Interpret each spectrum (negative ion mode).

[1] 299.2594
59.014=100 [C2H3O2-], 68.976=16, 69.086=4, 87.045=6 [C4H7O2-], 253.255=60, 254.258=4, 255.234=5 [C16H31O2- loss of C2H4O], 299.260=100 [precursor]
ID: The ion is C18H35O3-. Class: Fatty Acyls.

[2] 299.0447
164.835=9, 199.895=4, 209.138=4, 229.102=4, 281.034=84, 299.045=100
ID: Unknown.

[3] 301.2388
59.014=100 [C2H3O2-], 74.894=5, 87.016=6, 146.121=6, 163.873=6, 241.218=11 [C15H29O2- loss of C2H4O2], 244.215=5, 301.239=30 [precursor]
ID: The ion is C17H33O4-.

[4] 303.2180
59.013=100 [C2H3O2-], 81.977=7, 87.008=8 [C3H3O3-], 89.067=7
ID: The ion is C16H31O5-.
Structure candidates for C14H28O3 [M+CH3COO]-, most likely first: hydroxytetradecanoate, CCCCCCCCCCCC(O)CC(=O)O (0.30) | other (0.70)

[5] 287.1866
59.013=42 [C2H3O2-], 225.186=43 [C14H25O2- loss of CH2O3], 227.165=100 [C13H23O3- loss of C2H4O2], 269.176=11 [C15H25O4- loss of H2O], 287.186=64 [precursor]
ID: The ion is C15H27O5-.
